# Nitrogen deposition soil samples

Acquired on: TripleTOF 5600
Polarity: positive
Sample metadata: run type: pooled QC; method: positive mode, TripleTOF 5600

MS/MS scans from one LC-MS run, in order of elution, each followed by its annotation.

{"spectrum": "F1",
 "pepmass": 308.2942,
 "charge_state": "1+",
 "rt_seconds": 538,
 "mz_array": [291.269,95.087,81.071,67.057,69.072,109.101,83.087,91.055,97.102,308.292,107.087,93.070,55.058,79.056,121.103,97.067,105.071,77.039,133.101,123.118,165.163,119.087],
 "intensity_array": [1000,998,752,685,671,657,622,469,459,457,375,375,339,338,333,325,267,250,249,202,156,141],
 "assignment": ["C20H35O+ loss of NH3","C7H11+","C6H9+","","C5H9+","C8H13+","C6H11+","C7H7+","C7H13+","C20H38NO+ (precursor)","C8H11+","C7H9+","","C6H7+","C9H13+","C6H9O+","C8H9+","C6H5+","C10H13+","C9H15+","C12H21+","C9H11+"]}
Interpretation: Composition C20H38NO+; not identified further. Estimated probability 0.99.

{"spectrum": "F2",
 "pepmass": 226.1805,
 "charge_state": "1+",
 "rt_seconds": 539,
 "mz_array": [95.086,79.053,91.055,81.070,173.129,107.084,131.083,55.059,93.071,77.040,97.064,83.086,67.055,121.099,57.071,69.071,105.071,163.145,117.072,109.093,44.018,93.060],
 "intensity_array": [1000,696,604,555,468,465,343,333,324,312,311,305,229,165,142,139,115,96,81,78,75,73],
 "assignment": ["C7H11+","C6H7+","C7H7+","C6H9+","","","","","C7H9+","C6H5+","C6H9O+","C6H11+","C5H7+","","C4H9+","C5H9+","C8H9+","","C9H9+","","",""]}
Interpretation: Composition C13H24NO2+; not identified further. Estimated probability 1.00.

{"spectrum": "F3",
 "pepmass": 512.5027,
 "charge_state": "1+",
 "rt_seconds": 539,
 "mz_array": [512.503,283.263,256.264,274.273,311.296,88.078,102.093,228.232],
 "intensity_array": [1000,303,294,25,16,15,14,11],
 "assignment": ["C32H66NO3+ (precursor)","C18H35O2+","C16H34NO+","C16H36NO2+","C20H39O2+","C4H10NO+","C5H12NO+",""]}
Interpretation: Composition C32H66NO3+; not identified further. Estimated probability 0.99.

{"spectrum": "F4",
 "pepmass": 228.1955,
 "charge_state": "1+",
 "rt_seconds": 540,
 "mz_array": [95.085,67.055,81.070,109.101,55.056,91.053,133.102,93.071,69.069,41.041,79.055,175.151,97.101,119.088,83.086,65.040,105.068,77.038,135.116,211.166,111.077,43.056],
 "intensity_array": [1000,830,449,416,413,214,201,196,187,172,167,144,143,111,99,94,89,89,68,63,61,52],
 "assignment": ["C7H11+","C5H7+","C6H9+","C8H13+","C4H7+","C7H7+","C10H13+ loss of C3H13NO2","C7H9+","C5H9+","","C6H7+","C13H19+ loss of 2 H2O + NH3","C7H13+","","C6H11+","C5H5+","","C6H5+","C10H15+ loss of C3H11NO2","","","C3H7+"]}
Interpretation: Composition C13H26NO2+; not identified further. Estimated probability 1.00.

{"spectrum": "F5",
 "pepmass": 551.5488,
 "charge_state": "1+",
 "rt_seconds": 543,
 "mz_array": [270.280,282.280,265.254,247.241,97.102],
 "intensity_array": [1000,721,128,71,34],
 "assignment": ["C17H36NO+","C18H36NO+","C18H33O+","",""]}
Interpretation: Composition C35H71N2O2+; not identified further. Estimated probability 0.99.

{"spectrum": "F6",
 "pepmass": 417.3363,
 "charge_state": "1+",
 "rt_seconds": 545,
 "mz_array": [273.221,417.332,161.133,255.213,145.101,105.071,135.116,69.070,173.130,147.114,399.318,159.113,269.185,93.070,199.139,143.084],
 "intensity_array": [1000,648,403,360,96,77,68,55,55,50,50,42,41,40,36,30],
 "assignment": ["C19H29O+","","C12H17+","C19H27+","C11H13+","C8H9+","C10H15+","C5H9+","","","","","","","",""]}
Interpretation: Level 2: Tigogenin | C27H44O3 | [M+H]+ | CC1CCC2(OC1)OC1CC3C4CCC5CC(O)CCC5(C)C4CCC3(C)C1C2C. (Lipids and lipid-like molecules / Prenol lipids)

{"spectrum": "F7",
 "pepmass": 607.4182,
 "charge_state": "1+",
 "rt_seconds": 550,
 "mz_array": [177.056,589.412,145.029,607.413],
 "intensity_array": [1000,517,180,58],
 "assignment": ["C10H9O3+","C35H57O7+ loss of H2O","C9H5O2+",""]}
Interpretation: Ion C35H59O8+, likely [M+H]+ of C35H58O8; structure open. Likely class: Cinnamic acids and derivatives. Estimated probability 1.00.
Ranked candidates for C35H58O8 [M+H]+: COc1cc(C=CC(=O)OCC(O)COC(=O)CCCCCCCCCCCCCCCCCCCCCO)ccc1O (in silico) 0.13; COc1cc(C=CC(=O)OCCCCCCCCCCCCCCCCCCCCCC(=O)OCC(O)CO)ccc1O (in silico) 0.09; none of these 0.78

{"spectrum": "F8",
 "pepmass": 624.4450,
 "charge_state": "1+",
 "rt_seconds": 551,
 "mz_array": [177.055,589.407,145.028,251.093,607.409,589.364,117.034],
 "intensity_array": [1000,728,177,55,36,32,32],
 "assignment": ["C10H9O3+","C35H57O7+ loss of H2O + NH3","C9H5O2+","C13H15O5+","","",""]}
Interpretation: Ion C35H62NO8+, likely [M+NH4]+ of C35H58O8; structure open. Likely class: Cinnamic acids and derivatives. Estimated probability 0.99.
Ranked candidates for C35H58O8 [M+NH4]+: COc1cc(C=CC(=O)OCC(O)COC(=O)CCCCCCCCCCCCCCCCCCCCCO)ccc1O (in silico) 0.11; COc1cc(C=CC(=O)OCCCCCCCCCCCCCCCCCCCCCC(=O)OCC(O)CO)ccc1O (in silico) 0.05; none of these 0.84

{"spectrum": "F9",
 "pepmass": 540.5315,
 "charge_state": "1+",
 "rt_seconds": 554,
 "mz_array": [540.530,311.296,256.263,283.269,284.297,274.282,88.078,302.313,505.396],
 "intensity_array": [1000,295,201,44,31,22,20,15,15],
 "assignment": ["C34H70NO3+ (precursor)","C20H39O2+","C16H34NO+","","C18H38NO+","","","",""]}
Interpretation: Composition C34H70NO3+; not identified further. Estimated probability 0.99.

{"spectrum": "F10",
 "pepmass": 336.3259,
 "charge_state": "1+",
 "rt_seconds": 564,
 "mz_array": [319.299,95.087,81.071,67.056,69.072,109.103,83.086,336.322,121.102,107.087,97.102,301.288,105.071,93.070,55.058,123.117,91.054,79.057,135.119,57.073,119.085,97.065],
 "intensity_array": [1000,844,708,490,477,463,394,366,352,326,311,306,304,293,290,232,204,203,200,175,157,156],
 "assignment": ["C22H39O+ loss of NH3","C7H11+","C6H9+","C5H7+","","C8H13+","C6H11+","","C9H13+","C8H11+","C7H13+","C22H37+ loss of H2O + NH3","C8H9+","C7H9+","","C9H15+","C7H7+","","C10H15+","","C9H11+","C6H9O+"]}
Interpretation: Composition C22H42NO+; not identified further. Estimated probability 0.99.

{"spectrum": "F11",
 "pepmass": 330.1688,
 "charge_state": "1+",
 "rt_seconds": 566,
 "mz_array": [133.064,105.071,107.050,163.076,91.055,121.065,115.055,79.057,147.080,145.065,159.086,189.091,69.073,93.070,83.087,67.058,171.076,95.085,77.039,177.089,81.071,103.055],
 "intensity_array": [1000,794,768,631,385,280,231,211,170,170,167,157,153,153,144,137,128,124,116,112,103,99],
 "assignment": ["C9H9O+","","C7H7O+","C10H11O2+","C7H7+","C8H9O+","C9H7+","","C10H11O+","C10H9O+","","C12H13O2+","","C7H9+","","","","","C6H5+","","C6H9+","C8H7+"]}
Interpretation: C19H20O4, [M+NH4]+: 2,2`-{Methylenebis[(4,1-phenylene)oxymethylene]}bis(oxirane) or an isomer (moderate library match). c1cc(OCC2CO2)ccc1Cc1ccc(OCC2CO2)cc1

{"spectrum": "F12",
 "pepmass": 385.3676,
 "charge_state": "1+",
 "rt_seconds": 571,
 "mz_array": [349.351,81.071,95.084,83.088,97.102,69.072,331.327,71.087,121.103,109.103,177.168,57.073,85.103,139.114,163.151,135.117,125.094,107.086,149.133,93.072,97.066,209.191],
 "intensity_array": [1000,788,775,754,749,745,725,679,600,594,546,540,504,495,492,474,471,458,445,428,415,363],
 "assignment": ["C24H45O+ loss of 2 H2O","C6H9+","C7H11+","C6H11+","C7H13+","C5H9+","","C5H11+","C9H13+","C8H13+","","","","C9H15O+","","C10H15+","","C8H11+","C11H17+","","C6H9O+","C14H25O+"]}
Interpretation: Ion C24H49O3+, likely [M+H]+ of C24H48O3; structure open. Likely class: Fatty Acyls. Estimated probability 0.96.
